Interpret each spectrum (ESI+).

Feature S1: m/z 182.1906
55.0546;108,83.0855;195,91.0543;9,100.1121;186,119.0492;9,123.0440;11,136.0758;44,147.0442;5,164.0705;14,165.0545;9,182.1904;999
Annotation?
Composition C12H24N+; not identified further. Likely class: Organonitrogen compounds. Observed at 2.5 min.
Assigned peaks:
  182.1904 C12H24N+ precursor
  100.1121 C6H14N+ (C6H10 lost)
  83.0855 C6H11+ (C6H13N lost)
  55.0546 C4H7+ (C8H17N lost)

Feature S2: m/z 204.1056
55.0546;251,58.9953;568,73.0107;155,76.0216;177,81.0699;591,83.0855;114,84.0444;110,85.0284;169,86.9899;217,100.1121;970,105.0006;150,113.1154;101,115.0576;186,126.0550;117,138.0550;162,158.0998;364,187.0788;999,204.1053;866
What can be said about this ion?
C9H18NO2S+; most likely C9H17NO2S as [M+H]+. No structure assigned. Likely class: Carboxylic acids and derivatives. Observed at 2.5 min.
Assigned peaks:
  204.1053 C9H18NO2S+ precursor
  187.0788 C9H15O2S+ (NH3 lost)
  158.0998 C8H16NS+ (CH2O2 lost)
  126.0550 C6H8NO2+ (C3H10S lost)
  115.0576 C6H11S+ (C3H7NO2 lost)
  105.0006 C3H5O2S+ (C6H13N lost)
  100.1121 C6H14N+ (C3H4O2S lost)
  86.9899 C3H3OS+ (C6H15NO lost)
  85.0284 C4H5O2+ (C5H13NS lost)
  84.0444 C4H6NO+ (C5H12OS lost)
  83.0855 C6H11+ (C3H7NO2S lost)
  81.0699 C6H9+ (C3H9NO2S lost)
  76.0216 C2H6NS+ (C7H12O2 lost)
  73.0107 C3H5S+ (C6H13NO2 lost)
  58.9953 C2H3S+ (C7H15NO2 lost)
  55.0546 C4H7+ (C5H11NO2S lost)
Candidates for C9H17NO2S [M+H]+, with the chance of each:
  2-pentyl-1,3-thiazolidine-4-carboxylic acid, CCCCCC1NC(C(=O)O)CS1 27%
  2-pentan-2-yl-1,3-thiazolidine-4-carboxylic acid, CCCC(C)C1NC(C(=O)O)CS1 12%
  CC(C)CCC1NC(C(=O)O)CS1 (in silico) 4%
  CCC(C)CC1NC(C(=O)O)CS1 (in silico) 3%
  other 54%

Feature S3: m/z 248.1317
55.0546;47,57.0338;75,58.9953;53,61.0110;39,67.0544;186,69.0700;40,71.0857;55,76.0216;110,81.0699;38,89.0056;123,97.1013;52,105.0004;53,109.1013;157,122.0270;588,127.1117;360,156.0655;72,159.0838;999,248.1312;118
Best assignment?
C11H22NO3S+; most likely C11H21NO3S as [M+H]+. No structure assigned. Likely class: Carboxylic acids and derivatives. Observed at 2.5 min.
Assigned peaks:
  248.1312 C11H22NO3S+ precursor
  159.0838 C8H15OS+ (C3H7NO2 lost)
  156.0655 C7H10NO3+ (C4H12S lost)
  127.1117 C8H15O+ (C3H7NO2S lost)
  122.0270 C3H8NO2S+ (C8H14O lost)
  109.1013 C8H13+ (C3H9NO3S lost)
  105.0004 C3H5O2S+ (C8H17NO lost)
  97.1013 C7H13+ (C4H9NO3S lost)
  89.0056 C3H5OS+ (C8H17NO2 lost)
  76.0216 C2H6NS+ (C9H16O3 lost)
  71.0857 C5H11+ (C6H11NO3S lost)
  69.0700 C5H9+ (C6H13NO3S lost)
  67.0544 C5H7+ (C6H15NO3S lost)
  58.9953 C2H3S+ (C9H19NO3 lost)
  57.0338 C3H5O+ (C8H17NO2S lost)
  55.0546 C4H7+ (C7H15NO3S lost)
Candidates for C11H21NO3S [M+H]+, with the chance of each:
  CCCCCC(=O)CCSCC(N)C(=O)O (in silico) 16%
  other 84%

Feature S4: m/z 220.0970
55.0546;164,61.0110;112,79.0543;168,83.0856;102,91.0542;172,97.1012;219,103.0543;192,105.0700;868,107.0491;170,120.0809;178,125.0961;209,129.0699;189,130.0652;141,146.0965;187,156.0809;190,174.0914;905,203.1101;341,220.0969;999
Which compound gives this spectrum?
Composition C12H14NO3+; not identified further. Likely class: Carboxylic acids and derivatives. Observed at 2.5 min.
Assigned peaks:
  220.0969 C12H14NO3+ precursor
  174.0914 C11H12NO+ (CH2O2 lost)
  156.0809 C11H10N+ (CH2O2 + H2O lost)
  146.0965 C10H12N+ (C2H2O3 lost)
  130.0652 C9H8N+ (C3H6O3 lost)
  129.0699 C10H9+ (C2H5NO3 lost)
  120.0809 C8H10N+ (C4H4O3 lost)
  107.0491 C7H7O+ (C5H7NO2 lost)
  105.0700 C8H9+ (C4H5NO3 lost)
  103.0543 C8H7+ (C4H7NO3 lost)
  91.0542 C7H7+ (C5H7NO3 lost)
  83.0856 C6H11+ (C6H3NO3 lost)
  79.0543 C6H7+ (C6H7NO3 lost)
  55.0546 C4H7+ (C8H7NO3 lost)

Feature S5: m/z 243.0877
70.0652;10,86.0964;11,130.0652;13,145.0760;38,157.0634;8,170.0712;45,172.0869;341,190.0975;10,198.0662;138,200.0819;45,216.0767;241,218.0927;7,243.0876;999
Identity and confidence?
lumichrome, C12H10N4O2, [M+H]+, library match (level 2). SMILES Cc1cc2nc3nc(O)nc(O)c3nc2cc1C. Belongs to Organoheterocyclic compounds / Pteridines and derivatives. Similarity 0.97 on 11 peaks. Observed at 2.5 min.
Assigned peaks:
  243.0876 C12H11N4O2+ precursor
  216.0767 C11H10N3O2+ (HCN lost)
  200.0819 C11H10N3O+ (HNCO lost)
  198.0662 C11H8N3O+ (CH3NO lost)
  172.0869 C10H10N3+ (C2HNO2 lost)
  170.0712 C10H8N3+ (C2H3NO2 lost)
  145.0760 C9H9N2+ (C3H2N2O2 lost)
  130.0652 C9H8N+ (C3H3N3O2 lost)

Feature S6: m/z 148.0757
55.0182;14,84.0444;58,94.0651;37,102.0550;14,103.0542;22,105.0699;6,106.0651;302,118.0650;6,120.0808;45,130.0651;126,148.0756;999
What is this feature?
Composition C9H10NO+; not identified further. Likely class: Quinolines and derivatives. Observed at 2.6 min.
Assigned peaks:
  148.0756 C9H10NO+ precursor
  130.0651 C9H8N+ (H2O lost)
  120.0808 C8H10N+ (CO lost)
  106.0651 C7H8N+ (C2H2O lost)
  103.0542 C8H7+ (CH3NO lost)
  94.0651 C6H8N+ (C3H2O lost)
  84.0444 C4H6NO+ (C5H4 lost)
  55.0182 C3H3O+ (C6H7N lost)

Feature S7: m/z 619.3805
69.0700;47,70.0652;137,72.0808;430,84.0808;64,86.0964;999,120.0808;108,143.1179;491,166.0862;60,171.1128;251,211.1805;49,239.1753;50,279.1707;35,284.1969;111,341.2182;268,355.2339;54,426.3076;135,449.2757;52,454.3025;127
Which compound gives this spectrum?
C31H51N6O7+; most likely C31H50N6O7 as [M+H]+. No structure assigned. Likely class: Polypeptides. Observed at 2.6 min.
Assigned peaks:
  454.3025 C22H40N5O5+ (C9H11NO2 lost)
  449.2757 C23H37N4O5+ (C8H14N2O2 lost)
  426.3076 C21H40N5O4+ (C10H11NO3 lost)
  355.2339 C17H31N4O4+
  341.2182 C16H29N4O4+
  284.1969 C14H26N3O3+
  239.1753 C13H23N2O2+
  211.1805 C12H23N2O+
  171.1128 C8H15N2O2+
  166.0862 C9H12NO2+
  143.1179 C7H15N2O+
  120.0808 C8H10N+
  86.0964 C5H12N+
  84.0808 C5H10N+
  72.0808 C4H10N+
  70.0652 C4H8N+
  69.0700 C5H9+

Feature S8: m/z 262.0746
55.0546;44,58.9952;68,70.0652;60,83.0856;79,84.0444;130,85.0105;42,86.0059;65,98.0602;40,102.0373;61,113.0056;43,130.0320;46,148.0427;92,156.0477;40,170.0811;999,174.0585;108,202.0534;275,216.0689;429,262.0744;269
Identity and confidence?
Composition C10H16NO5S+; not identified further. Likely class: Carboxylic acids and derivatives. Observed at 2.6 min.
Assigned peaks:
  262.0744 C10H16NO5S+ precursor
  216.0689 C9H14NO3S+ (CH2O2 lost)
  202.0534 C8H12NO3S+ (C2H4O2 lost)
  174.0585 C7H12NO2S+ (C3H4O3 lost)
  170.0811 C8H12NO3+ (C2H4O2S lost)
  156.0477 C7H10NOS+ (C3H6O4 lost)
  148.0427 C5H10NO2S+ (C5H6O3 lost)
  130.0320 C5H8NOS+ (C5H8O4 lost)
  113.0056 C5H5OS+ (C5H11NO4 lost)
  102.0373 C4H8NS+ (C6H8O5 lost)
  98.0602 C5H8NO+ (C5H8O4S lost)
  86.0059 C3H4NS+ (C7H12O5 lost)
  85.0105 C4H5S+ (C6H11NO5 lost)
  84.0444 C4H6NO+ (C6H10O4S lost)
  83.0856 C6H11+ (C4H5NO5S lost)
  70.0652 C4H8N+ (C6H8O5S lost)
  58.9952 C2H3S+
  55.0546 C4H7+
Candidates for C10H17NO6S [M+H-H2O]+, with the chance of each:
  O=C(O)CCCC(NC(CCS)C(=O)O)C(=O)O 6%
  CSCCC(NC(CCC(=O)O)C(=O)O)C(=O)O 4%
  other 90%

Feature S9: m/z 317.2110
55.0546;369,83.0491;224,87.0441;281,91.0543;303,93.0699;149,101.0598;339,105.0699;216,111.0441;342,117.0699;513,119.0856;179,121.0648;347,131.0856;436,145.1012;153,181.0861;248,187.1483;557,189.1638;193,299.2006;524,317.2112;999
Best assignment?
Composition C20H29O3+; not identified further. Observed at 2.6 min.
Assigned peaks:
  317.2112 C20H29O3+ precursor
  299.2006 C20H27O2+ (H2O lost)
  189.1638 C14H21+ (C6H8O3 lost)
  187.1483 C14H19+ (C6H10O3 lost)
  181.0861 C10H13O3+ (C10H16 lost)
  145.1012 C11H13+ (C9H16O3 lost)
  131.0856 C10H11+ (C10H18O3 lost)
  121.0648 C8H9O+ (C12H20O2 lost)
  119.0856 C9H11+ (C11H18O3 lost)
  117.0699 C9H9+
  111.0441 C6H7O2+
  105.0699 C8H9+
  101.0598 C5H9O2+
  93.0699 C7H9+
  91.0543 C7H7+
  87.0441 C4H7O2+
  83.0491 C5H7O+
  55.0546 C4H7+

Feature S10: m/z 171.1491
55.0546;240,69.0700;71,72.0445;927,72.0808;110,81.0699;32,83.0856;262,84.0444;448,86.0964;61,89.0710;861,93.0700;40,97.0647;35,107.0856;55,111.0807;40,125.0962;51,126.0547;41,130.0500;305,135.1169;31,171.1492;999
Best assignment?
C9H19N2O+; most likely C9H18N2O as [M+H]+. No structure assigned. Observed at 2.6 min.
Assigned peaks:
  171.1492 C9H19N2O+ precursor
  125.0962 C8H13O+ (CH6N2 lost)
  111.0807 C7H11O+ (C2H8N2 lost)
  107.0856 C8H11+ (CH8N2O lost)
  93.0700 C7H9+ (C2H10N2O lost)
  89.0710 C3H9N2O+ (C6H10 lost)
  86.0964 C5H12N+ (C4H7NO lost)
  84.0444 C4H6NO+ (C5H13N lost)
  83.0856 C6H11+ (C3H8N2O lost)
  72.0808 C4H10N+ (C5H9NO lost)
  72.0445 C3H6NO+ (C6H13N lost)
  69.0700 C5H9+ (C4H10N2O lost)
  55.0546 C4H7+ (C5H12N2O lost)
Candidates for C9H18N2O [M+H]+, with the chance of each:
  3-Cyclohexyl-1,1-dimethylurea, CN(C)C(=O)NC1CCCCC1 14%
  other 86%

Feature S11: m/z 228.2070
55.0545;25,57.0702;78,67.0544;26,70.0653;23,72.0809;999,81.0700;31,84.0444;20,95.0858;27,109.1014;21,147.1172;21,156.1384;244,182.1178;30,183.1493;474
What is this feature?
Composition C12H26N3O+; not identified further. Observed at 2.7 min.
Assigned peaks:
  183.1493 C10H19N2O+ (C2H7N lost)
  156.1384 C9H18NO+ (C3H8N2 lost)
  72.0809 C4H10N+ (C8H16N2O lost)
  57.0702 C4H9+ (C8H17N3O lost)

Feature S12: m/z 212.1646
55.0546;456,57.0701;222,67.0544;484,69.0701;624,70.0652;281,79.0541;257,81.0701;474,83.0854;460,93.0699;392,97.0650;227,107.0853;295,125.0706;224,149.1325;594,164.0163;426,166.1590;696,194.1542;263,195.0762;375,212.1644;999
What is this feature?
Composition C12H22NO2+; not identified further. Observed at 2.7 min.
Assigned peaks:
  212.1644 C12H22NO2+ precursor
  194.1542 C12H20NO+ (H2O lost)
  166.1590 C11H20N+ (CH2O2 lost)
  149.1325 C11H17+ (CH5NO2 lost)
  107.0853 C8H11+ (C4H11NO2 lost)
  97.0650 C6H9O+ (C6H13NO lost)
  93.0699 C7H9+ (C5H13NO2 lost)
  83.0854 C6H11+ (C6H11NO2 lost)
  81.0701 C6H9+ (C6H13NO2 lost)
  79.0541 C6H7+ (C6H15NO2 lost)
  70.0652 C4H8N+ (C8H14O2 lost)
  69.0701 C5H9+ (C7H13NO2 lost)
  67.0544 C5H7+ (C7H15NO2 lost)
  57.0701 C4H9+ (C8H13NO2 lost)
  55.0546 C4H7+ (C8H15NO2 lost)

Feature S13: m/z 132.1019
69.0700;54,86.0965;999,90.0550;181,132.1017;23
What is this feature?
C6H14NO2+; most likely C6H13NO2 as [M+H]+. No structure assigned. Likely class: Carboxylic acids and derivatives. Observed at 2.7 min.
Assigned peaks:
  132.1017 C6H14NO2+ precursor
  90.0550 C3H8NO2+ (C3H6 lost)
  86.0965 C5H12N+ (CH2O2 lost)
  69.0700 C5H9+ (CH5NO2 lost)
Candidates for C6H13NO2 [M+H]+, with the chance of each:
  Leucine, CC(C)CC(N)C(=O)O 35%
  Isoleucine, CCC(C)C(N)C(=O)O 6%
  other 59%

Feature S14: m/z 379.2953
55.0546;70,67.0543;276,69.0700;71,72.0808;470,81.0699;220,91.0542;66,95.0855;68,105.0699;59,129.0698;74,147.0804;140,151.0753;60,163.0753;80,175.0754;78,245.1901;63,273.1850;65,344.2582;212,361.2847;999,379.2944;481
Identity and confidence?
C22H39N2O3+; most likely C22H38N2O3 as [M+H]+. No structure assigned. Observed at 2.7 min.
Assigned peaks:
  379.2944 C22H39N2O3+ precursor
  361.2847 C22H37N2O2+ (H2O lost)
  344.2582 C22H34NO2+ (H2O + NH3 lost)
  245.1901 C17H25O+ (C5H14N2O2 lost)
  175.0754 C11H11O2+
  163.0753 C10H11O2+
  151.0753 C9H11O2+
  147.0804 C10H11O+
  129.0698 C10H9+
  105.0699 C8H9+
  95.0855 C7H11+
  91.0542 C7H7+
  81.0699 C6H9+
  72.0808 C4H10N+
  69.0700 C5H9+
  67.0543 C5H7+
  55.0546 C4H7+

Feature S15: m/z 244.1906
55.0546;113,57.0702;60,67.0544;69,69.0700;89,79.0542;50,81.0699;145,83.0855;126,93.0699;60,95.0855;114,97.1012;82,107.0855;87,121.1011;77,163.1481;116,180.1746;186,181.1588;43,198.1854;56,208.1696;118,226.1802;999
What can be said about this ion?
C13H26NO3+; most likely C13H25NO3 as [M+H]+. No structure assigned. Likely class: Fatty Acyls. Observed at 2.7 min.
Assigned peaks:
  226.1802 C13H24NO2+ (H2O lost)
  208.1696 C13H22NO+ (2 H2O lost)
  198.1854 C12H24NO+ (CH2O2 lost)
  181.1588 C12H21O+ (CH5NO2 lost)
  180.1746 C12H22N+ (CH2O2 + H2O lost)
  163.1481 C12H19+ (CH7NO3 lost)
  121.1011 C9H13+ (C4H13NO3 lost)
  107.0855 C8H11+ (C5H15NO3 lost)
  97.1012 C7H13+ (C6H13NO3 lost)
  95.0855 C7H11+ (C6H15NO3 lost)
  93.0699 C7H9+ (C6H17NO3 lost)
  83.0855 C6H11+ (C7H15NO3 lost)
  81.0699 C6H9+ (C7H17NO3 lost)
  79.0542 C6H7+ (C7H19NO3 lost)
  69.0700 C5H9+ (C8H17NO3 lost)
  67.0544 C5H7+ (C8H19NO3 lost)
  57.0702 C4H9+ (C9H17NO3 lost)
  55.0546 C4H7+ (C9H19NO3 lost)
Candidates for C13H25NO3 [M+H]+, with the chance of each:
  13-amino-13-oxotridecanoic acid, NC(=O)CCCCCCCCCCCC(=O)O (in silico) 21%
  other 79%

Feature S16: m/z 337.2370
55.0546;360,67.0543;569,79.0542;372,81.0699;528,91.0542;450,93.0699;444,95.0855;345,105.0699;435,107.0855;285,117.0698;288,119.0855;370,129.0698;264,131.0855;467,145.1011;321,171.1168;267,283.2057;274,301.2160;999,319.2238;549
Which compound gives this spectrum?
Composition C20H33O4+; not identified further. Observed at 2.7 min.
Assigned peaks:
  301.2160 C20H29O2+ (2 H2O lost)
  283.2057 C20H27O+ (3 H2O lost)
  171.1168 C13H15+ (C7H18O4 lost)
  145.1011 C11H13+ (C9H20O4 lost)
  131.0855 C10H11+
  129.0698 C10H9+
  119.0855 C9H11+
  117.0698 C9H9+
  107.0855 C8H11+
  105.0699 C8H9+
  95.0855 C7H11+
  93.0699 C7H9+
  91.0542 C7H7+
  81.0699 C6H9+
  79.0542 C6H7+
  67.0543 C5H7+
  55.0546 C4H7+
Candidates, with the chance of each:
  dinoprost, CCCCCC(O)C=CC1C(O)CC(O)C1CC=CCCCC(=O)O as [M+H-H2O]+ 30%
  PGB1, CCCCCC(O)C=CC1=C(CCCCCCC(=O)O)C(=O)CC1 as [M+H]+ 26%
  Prostaglandin F2-alpha 1,11-lactone, CCCCCC(O)C=CC1C2CC(O)C1CC=CCCCC(=O)O2 as [M+H]+ 4%
  other 40%

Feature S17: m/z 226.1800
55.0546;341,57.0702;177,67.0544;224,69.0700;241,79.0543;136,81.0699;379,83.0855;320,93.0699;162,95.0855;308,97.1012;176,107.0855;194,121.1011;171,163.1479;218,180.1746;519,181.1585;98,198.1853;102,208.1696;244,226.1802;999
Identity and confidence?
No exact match. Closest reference: FA 13:1;O2 ([M+H-H2O]+ 227.1642), shifted by -0.9840 (+HN -O). (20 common, 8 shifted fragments) Ion formula C13H24NO2+. Probably O replaced by NH (such as acid to amide); the site is not known. The formula is firmer than the structure. Possibly an in-source product of S15. Observed at 2.7 min.
Assigned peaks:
  226.1802 C13H24NO2+ precursor
  181.1585 C12H21O+ (CH3NO lost)
  180.1746 C12H22N+ (CH2O2 lost)
  163.1479 C12H19+ (CH5NO2 lost)
  121.1011 C9H13+ (C4H11NO2 lost)
  107.0855 C8H11+ (C5H13NO2 lost)
  97.1012 C7H13+ (C6H11NO2 lost)
  95.0855 C7H11+ (C6H13NO2 lost)
  93.0699 C7H9+ (C6H15NO2 lost)
  83.0855 C6H11+ (C7H13NO2 lost)
  81.0699 C6H9+ (C7H15NO2 lost)
  79.0543 C6H7+ (C7H17NO2 lost)
  69.0700 C5H9+ (C8H15NO2 lost)
  67.0544 C5H7+ (C8H17NO2 lost)
  57.0702 C4H9+ (C9H15NO2 lost)
  55.0546 C4H7+ (C9H17NO2 lost)

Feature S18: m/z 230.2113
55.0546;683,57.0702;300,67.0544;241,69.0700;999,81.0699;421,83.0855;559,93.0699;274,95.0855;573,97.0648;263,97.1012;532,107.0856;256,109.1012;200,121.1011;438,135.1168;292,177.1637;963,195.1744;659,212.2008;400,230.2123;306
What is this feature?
Composition C13H28NO2+; not identified further. Likely class: Fatty Acyls. Observed at 2.7 min.
Assigned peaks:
  230.2123 C13H28NO2+ precursor
  212.2008 C13H26NO+ (H2O lost)
  195.1744 C13H23O+ (H2O + NH3 lost)
  177.1637 C13H21+ (2 H2O + NH3 lost)
  135.1168 C10H15+ (C3H13NO2 lost)
  121.1011 C9H13+ (C4H15NO2 lost)
  109.1012 C8H13+ (C5H15NO2 lost)
  107.0856 C8H11+ (C5H17NO2 lost)
  97.1012 C7H13+ (C6H15NO2 lost)
  97.0648 C6H9O+ (C7H19NO lost)
  95.0855 C7H11+ (C6H17NO2 lost)
  93.0699 C7H9+ (C6H19NO2 lost)
  83.0855 C6H11+ (C7H17NO2 lost)
  81.0699 C6H9+ (C7H19NO2 lost)
  69.0700 C5H9+ (C8H19NO2 lost)
  67.0544 C5H7+ (C8H21NO2 lost)
  57.0702 C4H9+ (C9H19NO2 lost)
  55.0546 C4H7+ (C9H21NO2 lost)

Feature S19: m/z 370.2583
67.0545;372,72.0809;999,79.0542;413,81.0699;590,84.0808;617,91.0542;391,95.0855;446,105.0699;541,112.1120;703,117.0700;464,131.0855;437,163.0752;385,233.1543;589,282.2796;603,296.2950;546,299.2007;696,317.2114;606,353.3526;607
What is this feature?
Composition C20H36NO5+; not identified further. Observed at 2.8 min.
Assigned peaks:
  317.2114 C20H29O3+ (2 H2O + NH3 lost)
  299.2007 C20H27O2+ (H9NO3 lost)
  282.2796 C18H36NO+ (C2O4 lost)
  163.0752 C10H11O2+
  131.0855 C10H11+
  117.0700 C9H9+
  105.0699 C8H9+
  95.0855 C7H11+
  91.0542 C7H7+
  81.0699 C6H9+
  79.0542 C6H7+
  67.0545 C5H7+

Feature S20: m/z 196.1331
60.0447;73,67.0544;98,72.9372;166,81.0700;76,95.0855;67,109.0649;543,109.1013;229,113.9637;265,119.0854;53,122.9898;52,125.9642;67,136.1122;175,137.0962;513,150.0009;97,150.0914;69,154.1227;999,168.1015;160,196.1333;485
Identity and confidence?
Composition C11H18NO2+; not identified further. Observed at 2.8 min.
Assigned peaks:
  196.1333 C11H18NO2+ precursor
  168.1015 C9H14NO2+ (C2H4 lost)
  154.1227 C9H16NO+ (C2H2O lost)
  150.0914 C9H12NO+ (C2H6O lost)
  137.0962 C9H13O+ (C2H5NO lost)
  136.1122 C9H14N+ (C2H4O2 lost)
  119.0854 C9H11+ (C2H7NO2 lost)
  109.1013 C8H13+ (C3H5NO2 lost)
  109.0649 C7H9O+ (C4H9NO lost)
  95.0855 C7H11+ (C4H7NO2 lost)
  81.0700 C6H9+ (C5H9NO2 lost)
  67.0544 C5H7+ (C6H11NO2 lost)
  60.0447 C2H6NO+ (C9H12O lost)

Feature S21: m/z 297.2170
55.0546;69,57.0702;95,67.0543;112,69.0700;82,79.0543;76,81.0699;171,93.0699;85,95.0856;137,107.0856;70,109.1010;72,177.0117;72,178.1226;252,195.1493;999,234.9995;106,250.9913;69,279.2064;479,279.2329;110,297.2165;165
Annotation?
Composition C16H29N2O3+; not identified further. Observed at 2.8 min.
Assigned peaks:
  297.2165 C16H29N2O3+ precursor
  279.2064 C16H27N2O2+ (H2O lost)
  195.1493 C11H19N2O+ (C5H10O2 lost)
  178.1226 C11H16NO+ (C5H13NO2 lost)
  109.1010 C8H13+ (C8H16N2O3 lost)
  107.0856 C8H11+ (C8H18N2O3 lost)
  95.0856 C7H11+
  93.0699 C7H9+
  81.0699 C6H9+
  79.0543 C6H7+
  69.0700 C5H9+
  67.0543 C5H7+
  57.0702 C4H9+
  55.0546 C4H7+

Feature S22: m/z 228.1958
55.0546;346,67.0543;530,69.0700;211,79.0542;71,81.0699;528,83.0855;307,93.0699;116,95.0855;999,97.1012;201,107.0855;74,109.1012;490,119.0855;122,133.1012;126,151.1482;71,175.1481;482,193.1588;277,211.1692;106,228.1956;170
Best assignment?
Composition C13H26NO2+; not identified further. Observed at 2.8 min.
Assigned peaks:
  228.1956 C13H26NO2+ precursor
  211.1692 C13H23O2+ (NH3 lost)
  193.1588 C13H21O+ (H2O + NH3 lost)
  175.1481 C13H19+ (2 H2O + NH3 lost)
  151.1482 C11H19+ (C2H7NO2 lost)
  133.1012 C10H13+ (C3H13NO2 lost)
  119.0855 C9H11+ (C4H15NO2 lost)
  109.1012 C8H13+ (C5H13NO2 lost)
  107.0855 C8H11+ (C5H15NO2 lost)
  97.1012 C7H13+ (C6H13NO2 lost)
  95.0855 C7H11+ (C6H15NO2 lost)
  93.0699 C7H9+ (C6H17NO2 lost)
  83.0855 C6H11+ (C7H15NO2 lost)
  81.0699 C6H9+ (C7H17NO2 lost)
  79.0542 C6H7+ (C7H19NO2 lost)
  69.0700 C5H9+ (C8H17NO2 lost)
  67.0543 C5H7+ (C8H19NO2 lost)
  55.0546 C4H7+ (C9H19NO2 lost)

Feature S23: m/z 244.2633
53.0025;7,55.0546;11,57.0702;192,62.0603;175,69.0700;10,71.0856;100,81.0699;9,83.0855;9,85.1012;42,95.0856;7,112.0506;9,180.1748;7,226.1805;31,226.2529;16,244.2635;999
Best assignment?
C15H34NO+; most likely C15H33NO as [M+H]+. No structure assigned. Observed at 2.8 min.
Assigned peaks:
  244.2635 C15H34NO+ precursor
  226.2529 C15H32N+ (H2O lost)
  85.1012 C6H13+ (C9H21NO lost)
  83.0855 C6H11+ (C9H23NO lost)
  81.0699 C6H9+ (C9H25NO lost)
  71.0856 C5H11+ (C10H23NO lost)
  69.0700 C5H9+ (C10H25NO lost)
  62.0603 C2H8NO+ (C13H26 lost)
  57.0702 C4H9+ (C11H25NO lost)
  55.0546 C4H7+ (C11H27NO lost)
Candidates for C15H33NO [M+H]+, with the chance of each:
  2-(tridecan-2-ylamino)ethanol, CCCCCCCCCCCC(C)NCCO 15%
  other 85%

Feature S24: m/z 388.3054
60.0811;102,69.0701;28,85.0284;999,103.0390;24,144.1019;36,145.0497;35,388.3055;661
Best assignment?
Lipid: CAR 14:0;O (C21H41NO5, [M+H]+). The places of the oxygens and of any double bond are not determined. Observed at 2.8 min.
Assigned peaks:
  388.3055 C21H42NO5+ precursor
  85.0284 C4H5O2+
  60.0811 C3H10N+

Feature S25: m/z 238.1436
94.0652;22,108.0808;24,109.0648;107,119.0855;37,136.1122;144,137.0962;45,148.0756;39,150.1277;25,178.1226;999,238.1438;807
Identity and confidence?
C13H20NO3+; most likely C13H19NO3 as [M+H]+. No structure assigned. Likely class: Azoles. Observed at 2.8 min.
Assigned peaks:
  238.1438 C13H20NO3+ precursor
  178.1226 C11H16NO+ (C2H4O2 lost)
  137.0962 C9H13O+ (C4H7NO2 lost)
  136.1122 C9H14N+ (C4H6O3 lost)
  109.0648 C7H9O+ (C6H11NO2 lost)

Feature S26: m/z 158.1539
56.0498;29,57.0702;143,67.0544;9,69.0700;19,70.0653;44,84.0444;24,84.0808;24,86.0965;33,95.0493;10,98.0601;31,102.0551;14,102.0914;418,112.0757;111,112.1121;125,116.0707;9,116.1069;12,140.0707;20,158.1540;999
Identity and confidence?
C9H20NO+; most likely C9H19NO as [M+H]+. No structure assigned. Observed at 2.8 min.
Assigned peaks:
  158.1540 C9H20NO+ precursor
  112.1121 C7H14N+ (C2H6O lost)
  102.0914 C5H12NO+ (C4H8 lost)
  86.0965 C5H12N+ (C4H8O lost)
  84.0808 C5H10N+ (C4H10O lost)
  70.0653 C4H8N+ (C5H12O lost)
  69.0700 C5H9+ (C4H11NO lost)
  57.0702 C4H9+ (C5H11NO lost)
  56.0498 C3H6N+ (C6H14O lost)
Candidates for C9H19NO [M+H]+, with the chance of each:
  N,N-dibutylformamide, CCCCN(C=O)CCCC 12%
  N-(2-methylpropyl)pentanamide, CCCCC(=O)NCC(C)C 4%
  other 84%

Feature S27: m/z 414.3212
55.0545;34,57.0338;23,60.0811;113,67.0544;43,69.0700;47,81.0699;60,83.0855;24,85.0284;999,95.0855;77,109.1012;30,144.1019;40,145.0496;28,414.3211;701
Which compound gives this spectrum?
Level 3: CAR 16:1;O | C23H43NO5 | [M+H]+. Observed at 2.8 min.
Assigned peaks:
  414.3211 C23H44NO5+ precursor
  95.0855 C7H11+
  85.0284 C4H5O2+
  81.0699 C6H9+
  69.0700 C5H9+
  67.0544 C5H7+
  60.0811 C3H10N+

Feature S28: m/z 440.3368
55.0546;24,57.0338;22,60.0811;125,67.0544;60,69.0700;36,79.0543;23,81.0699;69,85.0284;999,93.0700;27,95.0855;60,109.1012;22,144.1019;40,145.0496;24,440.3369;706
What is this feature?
Lipid: CAR 18:2;O (C25H45NO5, [M+H]+). The places of the oxygens and of any double bond are not determined. Observed at 2.9 min.
Assigned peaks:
  440.3369 C25H46NO5+ precursor
  144.1019 C7H14NO2+
  95.0855 C7H11+
  85.0284 C4H5O2+
  81.0699 C6H9+
  67.0544 C5H7+
  60.0811 C3H10N+

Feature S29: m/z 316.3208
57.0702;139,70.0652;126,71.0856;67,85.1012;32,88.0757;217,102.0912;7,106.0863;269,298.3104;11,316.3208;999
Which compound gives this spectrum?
Composition C19H42NO2+; not identified further. Observed at 2.9 min.
Assigned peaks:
  316.3208 C19H42NO2+ precursor
  298.3104 C19H40NO+ (H2O lost)
  85.1012 C6H13+
  71.0856 C5H11+
  57.0702 C4H9+

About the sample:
Organism or sample type: Mus musculus
MS platform: Q Exactive
Preparation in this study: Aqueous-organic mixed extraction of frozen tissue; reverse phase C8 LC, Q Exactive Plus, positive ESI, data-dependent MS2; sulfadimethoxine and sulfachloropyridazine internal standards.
Health: Chagas disease
Method: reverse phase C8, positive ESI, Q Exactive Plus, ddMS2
Material: large intestine tissue
Time: 89 days post infection
Treatment: Trypanosoma cruzi infection
Setting: 2.5 cm from anus
Study: Mice GIMap Large-Intestine Positive
Repository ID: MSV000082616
